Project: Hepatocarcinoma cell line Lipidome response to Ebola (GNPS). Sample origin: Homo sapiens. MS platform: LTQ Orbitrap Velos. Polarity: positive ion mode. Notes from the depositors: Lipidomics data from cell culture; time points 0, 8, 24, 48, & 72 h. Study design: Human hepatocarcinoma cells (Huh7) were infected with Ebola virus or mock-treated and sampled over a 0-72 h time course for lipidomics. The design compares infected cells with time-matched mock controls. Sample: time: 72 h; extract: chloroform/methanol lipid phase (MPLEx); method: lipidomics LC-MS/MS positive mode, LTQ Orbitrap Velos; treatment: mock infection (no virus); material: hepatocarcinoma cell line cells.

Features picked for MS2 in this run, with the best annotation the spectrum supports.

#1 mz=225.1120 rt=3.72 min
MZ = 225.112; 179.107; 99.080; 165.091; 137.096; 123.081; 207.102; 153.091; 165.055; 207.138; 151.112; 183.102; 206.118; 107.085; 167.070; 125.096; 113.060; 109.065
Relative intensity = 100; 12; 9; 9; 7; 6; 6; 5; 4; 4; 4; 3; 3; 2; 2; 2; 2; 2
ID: Likely formula C12H16O4 ([M+H]+, ion C12H17O4+).
Fragment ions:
  99.080 = C6H11O+ (C6H6O3 lost)
  107.085 = C8H11+ (C4H6O4 lost)
  109.065 = C7H9O+ (C5H8O3 lost)
  113.060 = C6H9O2+ (C6H8O2 lost)
  123.081 = C8H11O+ (C4H6O3 lost)
  125.096 = C8H13O+ (C4H4O3 lost)
  137.096 = C9H13O+ (C3H4O3 lost)
  151.112 = C10H15O+ (C2H2O3 lost)
  153.091 = C9H13O2+ (C3H4O2 lost)
  165.055 = C9H9O3+ (C3H8O lost)
  165.091 = C10H13O2+ (C2H4O2 lost)
  167.070 = C9H11O3+ (C3H6O lost)
  179.107 = C11H15O2+ (CH2O2 lost)
  183.102 = C10H15O3+ (C2H2O lost)
  207.102 = C12H15O3+ (H2O lost)
  225.112 = C12H17O4+ precursor

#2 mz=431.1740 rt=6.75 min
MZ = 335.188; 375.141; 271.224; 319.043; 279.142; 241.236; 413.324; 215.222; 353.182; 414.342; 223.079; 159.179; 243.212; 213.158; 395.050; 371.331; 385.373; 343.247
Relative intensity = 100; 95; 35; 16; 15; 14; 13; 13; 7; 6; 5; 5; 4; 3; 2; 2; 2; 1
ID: Unassigned.

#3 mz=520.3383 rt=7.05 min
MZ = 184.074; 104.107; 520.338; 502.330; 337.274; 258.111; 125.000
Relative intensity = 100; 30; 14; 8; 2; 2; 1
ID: Fragments are those of a lysophosphatidylcholine. Mass fits LPC 18:2, C26H50NO7P, as [M+H]+.
Fragment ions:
  104.107 = C5H14NO+
  184.074 = C5H15NO4P+
  502.330 = C26H49NO6P+ (H2O lost)
  520.338 = C26H51NO7P+ precursor

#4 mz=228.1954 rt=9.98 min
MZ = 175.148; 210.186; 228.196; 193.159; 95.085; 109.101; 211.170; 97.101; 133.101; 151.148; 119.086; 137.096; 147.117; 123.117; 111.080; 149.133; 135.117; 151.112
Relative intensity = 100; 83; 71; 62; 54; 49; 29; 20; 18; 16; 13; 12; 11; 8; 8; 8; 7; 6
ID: Ion formula C13H26NO2+; adduct and structure open. Class: Fatty Acyls.
Fragment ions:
  95.085 = C7H11+ (C6H15NO2 lost)
  97.101 = C7H13+ (C6H13NO2 lost)
  109.101 = C8H13+ (C5H13NO2 lost)
  111.080 = C7H11O+ (C6H15NO lost)
  119.086 = C9H11+ (C4H15NO2 lost)
  123.117 = C9H15+ (C4H11NO2 lost)
  133.101 = C10H13+ (C3H13NO2 lost)
  135.117 = C10H15+ (C3H11NO2 lost)
  147.117 = C11H15+ (C2H11NO2 lost)
  149.133 = C11H17+ (C2H9NO2 lost)
  151.112 = C10H15O+ (C3H11NO lost)
  151.148 = C11H19+ (C2H7NO2 lost)
  175.148 = C13H19+ (2 H2O + NH3 lost)
  193.159 = C13H21O+ (H2O + NH3 lost)
  210.186 = C13H24NO+ (H2O lost)
  211.170 = C13H23O2+ (NH3 lost)
  228.196 = C13H26NO2+ precursor

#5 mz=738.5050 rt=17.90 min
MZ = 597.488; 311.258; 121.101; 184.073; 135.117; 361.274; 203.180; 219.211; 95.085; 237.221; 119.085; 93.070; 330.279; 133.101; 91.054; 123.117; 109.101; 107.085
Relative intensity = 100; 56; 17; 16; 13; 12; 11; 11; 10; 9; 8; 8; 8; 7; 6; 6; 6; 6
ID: Ion formula C41H73NO8P+; adduct and structure open. Class: Glycerophospholipids.
Fragment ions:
  91.054 = C7H7+
  93.070 = C7H9+
  95.085 = C7H11+
  107.085 = C8H11+
  109.101 = C8H13+
  119.085 = C9H11+
  121.101 = C9H13+
  123.117 = C9H15+
  133.101 = C10H13+
  135.117 = C10H15+
  184.073 = C5H15NO4P+
  203.180 = C15H23+
  219.211 = C16H27+
  237.221 = C16H29O+
  311.258 = C19H35O3+
  330.279 = C22H36NO+
  361.274 = C23H37O3+
  597.488 = C39H65O4+ (C2H8NO4P lost)

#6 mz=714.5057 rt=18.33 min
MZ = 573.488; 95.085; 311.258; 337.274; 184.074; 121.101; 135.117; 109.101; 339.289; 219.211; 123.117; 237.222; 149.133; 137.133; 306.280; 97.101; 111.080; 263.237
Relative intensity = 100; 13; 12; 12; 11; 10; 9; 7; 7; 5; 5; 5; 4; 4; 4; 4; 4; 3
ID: Ion formula C39H73NO8P+; adduct and structure open. Class: Glycerophospholipids.
Fragment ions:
  95.085 = C7H11+
  109.101 = C8H13+
  121.101 = C9H13+
  123.117 = C9H15+
  135.117 = C10H15+
  149.133 = C11H17+
  184.074 = C5H15NO4P+
  219.211 = C16H27+
  237.222 = C16H29O+
  311.258 = C19H35O3+
  337.274 = C21H37O3+
  339.289 = C21H39O3+
  573.488 = C37H65O4+ (C2H8NO4P lost)

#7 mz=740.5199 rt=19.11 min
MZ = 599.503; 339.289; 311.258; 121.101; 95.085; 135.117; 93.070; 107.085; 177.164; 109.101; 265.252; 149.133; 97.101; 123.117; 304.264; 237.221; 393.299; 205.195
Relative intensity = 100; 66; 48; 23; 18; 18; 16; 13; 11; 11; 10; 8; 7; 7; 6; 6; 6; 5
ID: [M+H]+ of PE 36:4, C41H74NO8P (rule-based lipid annotation).
Fragment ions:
  93.070 = C7H9+
  95.085 = C7H11+
  97.101 = C7H13+
  107.085 = C8H11+
  109.101 = C8H13+
  121.101 = C9H13+
  123.117 = C9H15+
  135.117 = C10H15+
  149.133 = C11H17+
  177.164 = C13H21+
  205.195 = C15H25+
  237.221 = C16H29O+
  265.252 = C18H33O+
  304.264 = C20H34NO+
  311.258 = C19H35O3+
  339.289 = C21H39O3+
  393.299 = C24H41O4+
  599.503 = C39H67O4+ (C2H8NO4P lost)

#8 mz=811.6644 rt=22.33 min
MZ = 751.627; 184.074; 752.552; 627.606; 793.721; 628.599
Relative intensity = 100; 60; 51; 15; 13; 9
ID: Level 3: SM 42:3;O2 | C47H91N2O6P | [M+H]+. Only the total of carbons and double bonds is known.
Fragment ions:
  184.074 = C5H15NO4P+
  627.606 = C43H79O2+ (C4H13N2O4P lost)

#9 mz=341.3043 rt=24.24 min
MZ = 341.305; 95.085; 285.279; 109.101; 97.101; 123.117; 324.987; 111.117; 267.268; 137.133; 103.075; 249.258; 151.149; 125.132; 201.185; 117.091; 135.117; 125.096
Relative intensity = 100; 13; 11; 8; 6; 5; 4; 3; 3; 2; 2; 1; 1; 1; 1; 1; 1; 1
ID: Ion formula C21H41O3+; adduct and structure open. Class: Glycerolipids.
Fragment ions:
  95.085 = C7H11+
  97.101 = C7H13+
  103.075 = C5H11O2+
  109.101 = C8H13+
  111.117 = C8H15+
  117.091 = C6H13O2+
  123.117 = C9H15+
  125.096 = C8H13O+
  125.132 = C9H17+
  135.117 = C10H15+
  137.133 = C10H17+
  151.149 = C11H19+ (C10H22O3 lost)
  201.185 = C12H25O2+ (C9H16O lost)
  249.258 = C18H33+ (C3H8O3 lost)
  267.268 = C18H35O+ (C3H6O2 lost)
  285.279 = C18H37O2+ (C3H4O lost)
  341.305 = C21H41O3+ precursor

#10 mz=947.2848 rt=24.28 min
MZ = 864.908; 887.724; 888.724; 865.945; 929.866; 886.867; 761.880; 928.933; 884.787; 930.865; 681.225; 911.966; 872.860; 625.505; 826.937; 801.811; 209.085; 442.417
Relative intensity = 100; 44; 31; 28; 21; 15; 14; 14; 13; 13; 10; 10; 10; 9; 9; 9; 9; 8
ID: Not annotated.

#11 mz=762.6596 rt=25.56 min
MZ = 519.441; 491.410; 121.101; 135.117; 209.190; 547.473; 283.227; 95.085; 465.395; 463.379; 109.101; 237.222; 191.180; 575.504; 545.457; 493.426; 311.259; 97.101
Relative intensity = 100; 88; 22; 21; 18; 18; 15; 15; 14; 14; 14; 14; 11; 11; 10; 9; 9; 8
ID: [M+NH4]+ of TG 44:3, C47H84O6 (rule-based lipid annotation). Sum composition; the individual chains are not resolved.
Fragment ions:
  95.085 = C7H11+
  97.101 = C7H13+
  109.101 = C8H13+
  121.101 = C9H13+
  135.117 = C10H15+
  191.180 = C14H23+
  209.190 = C14H25O+
  237.222 = C16H29O+
  283.227 = C17H31O3+
  311.259 = C19H35O3+
  463.379 = C29H51O4+
  465.395 = C29H53O4+
  491.410 = C31H55O4+
  493.426 = C31H57O4+
  519.441 = C33H59O4+
  545.457 = C35H61O4+
  547.473 = C35H63O4+
  575.504 = C37H67O4+ (C10H21NO2 lost)

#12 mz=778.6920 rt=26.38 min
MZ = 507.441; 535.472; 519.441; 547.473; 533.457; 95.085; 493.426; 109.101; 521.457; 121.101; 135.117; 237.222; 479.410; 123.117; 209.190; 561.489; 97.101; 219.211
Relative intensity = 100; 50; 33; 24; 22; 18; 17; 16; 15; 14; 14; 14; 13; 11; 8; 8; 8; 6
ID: triacylglycerol; TG 45:2; C48H88O6; [M+NH4]+. Sum composition; the individual chains are not resolved.
Fragment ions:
  95.085 = C7H11+
  97.101 = C7H13+
  109.101 = C8H13+
  121.101 = C9H13+
  123.117 = C9H15+
  135.117 = C10H15+
  209.190 = C14H25O+
  219.211 = C16H27+
  237.222 = C16H29O+
  479.410 = C30H55O4+
  493.426 = C31H57O4+
  507.441 = C32H59O4+
  519.441 = C33H59O4+
  521.457 = C33H61O4+
  533.457 = C34H61O4+
  535.472 = C34H63O4+
  547.473 = C35H63O4+
  561.489 = C36H65O4+

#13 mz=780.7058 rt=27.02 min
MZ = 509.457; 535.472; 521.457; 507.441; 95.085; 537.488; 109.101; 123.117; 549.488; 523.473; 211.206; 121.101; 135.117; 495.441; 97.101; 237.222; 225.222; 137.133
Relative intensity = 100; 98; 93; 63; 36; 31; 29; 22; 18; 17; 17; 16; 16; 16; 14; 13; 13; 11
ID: Lipid: TG 45:1 (C48H90O6, [M+NH4]+). Sum composition; the individual chains are not resolved.
Fragment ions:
  95.085 = C7H11+
  97.101 = C7H13+
  109.101 = C8H13+
  121.101 = C9H13+
  123.117 = C9H15+
  135.117 = C10H15+
  137.133 = C10H17+
  211.206 = C14H27O+
  225.222 = C15H29O+
  237.222 = C16H29O+
  495.441 = C31H59O4+
  507.441 = C32H59O4+
  509.457 = C32H61O4+
  521.457 = C33H61O4+
  523.473 = C33H63O4+
  535.472 = C34H63O4+
  537.488 = C34H65O4+
  549.488 = C35H65O4+

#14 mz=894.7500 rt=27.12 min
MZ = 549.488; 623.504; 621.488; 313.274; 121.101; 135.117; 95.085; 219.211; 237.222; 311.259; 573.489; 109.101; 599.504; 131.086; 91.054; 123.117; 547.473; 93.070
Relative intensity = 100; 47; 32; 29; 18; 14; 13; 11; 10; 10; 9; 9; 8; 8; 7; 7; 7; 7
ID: [M+NH4]+ of TG 54:7, C57H96O6 (rule-based lipid annotation). Sum composition; the individual chains are not resolved.
Fragment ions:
  91.054 = C7H7+
  93.070 = C7H9+
  95.085 = C7H11+
  109.101 = C8H13+
  121.101 = C9H13+
  123.117 = C9H15+
  131.086 = C10H11+
  135.117 = C10H15+
  219.211 = C16H27+
  237.222 = C16H29O+
  311.259 = C19H35O3+
  313.274 = C19H37O3+
  547.473 = C35H63O4+
  549.488 = C35H65O4+
  573.489 = C37H65O4+
  599.504 = C39H67O4+
  621.488 = C41H65O4+
  623.504 = C41H67O4+

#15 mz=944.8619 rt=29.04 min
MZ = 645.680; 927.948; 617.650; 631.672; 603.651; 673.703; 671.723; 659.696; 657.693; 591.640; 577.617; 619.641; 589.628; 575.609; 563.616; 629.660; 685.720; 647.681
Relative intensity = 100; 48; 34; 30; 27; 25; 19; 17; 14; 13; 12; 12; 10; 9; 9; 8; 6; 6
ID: Ion formula C60H114NO6+; adduct and structure open. Class: Glycerolipids.
Fragment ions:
  589.628 = C41H81O+
  619.641 = C42H83O2+
  629.660 = C44H85O+
  631.672 = C44H87O+
  657.693 = C46H89O+
  685.720 = C48H93O+

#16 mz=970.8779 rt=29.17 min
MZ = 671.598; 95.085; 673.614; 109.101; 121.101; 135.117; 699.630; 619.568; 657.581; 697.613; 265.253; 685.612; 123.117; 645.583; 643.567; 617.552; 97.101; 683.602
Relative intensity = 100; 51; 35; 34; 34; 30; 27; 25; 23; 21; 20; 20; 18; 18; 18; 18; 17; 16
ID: triacylglycerol; TG 59:4; C62H112O6; [M+NH4]+. Sum composition; the individual chains are not resolved.
Fragment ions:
  95.085 = C7H11+
  97.101 = C7H13+
  109.101 = C8H13+
  121.101 = C9H13+
  123.117 = C9H15+
  135.117 = C10H15+
  265.253 = C18H33O+
  617.552 = C40H73O4+
  619.568 = C40H75O4+
  643.567 = C42H75O4+
  645.583 = C42H77O4+
  657.581 = C43H77O4+
  671.598 = C44H79O4+
  673.614 = C44H81O4+
  685.612 = C45H81O4+
  697.613 = C46H81O4+
  699.630 = C46H83O4+

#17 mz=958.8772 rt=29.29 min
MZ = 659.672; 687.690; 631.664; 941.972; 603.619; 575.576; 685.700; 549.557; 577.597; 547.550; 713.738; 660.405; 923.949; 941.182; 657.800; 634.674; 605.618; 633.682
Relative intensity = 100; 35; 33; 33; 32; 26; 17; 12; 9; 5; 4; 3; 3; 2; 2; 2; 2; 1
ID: Ion formula C61H116NO6+; adduct and structure open. Class: Glycerolipids.
Fragment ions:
  575.576 = C39H75O2+
  659.672 = C45H87O2+

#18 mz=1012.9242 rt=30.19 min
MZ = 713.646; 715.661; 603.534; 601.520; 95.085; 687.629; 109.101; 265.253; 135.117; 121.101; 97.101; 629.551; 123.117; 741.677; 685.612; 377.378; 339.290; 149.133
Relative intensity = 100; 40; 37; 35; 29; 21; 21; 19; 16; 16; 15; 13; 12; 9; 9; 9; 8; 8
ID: triacylglycerol; TG 62:4; C65H118O6; [M+NH4]+.
Fragment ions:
  95.085 = C7H11+
  97.101 = C7H13+
  109.101 = C8H13+
  121.101 = C9H13+
  123.117 = C9H15+
  135.117 = C10H15+
  149.133 = C11H17+
  265.253 = C18H33O+
  339.290 = C21H39O3+
  377.378 = C26H49O+
  601.520 = C39H69O4+
  603.534 = C39H71O4+
  629.551 = C41H73O4+
  685.612 = C45H81O4+
  687.629 = C45H83O4+
  713.646 = C47H85O4+
  715.661 = C47H87O4+
  741.677 = C49H89O4+
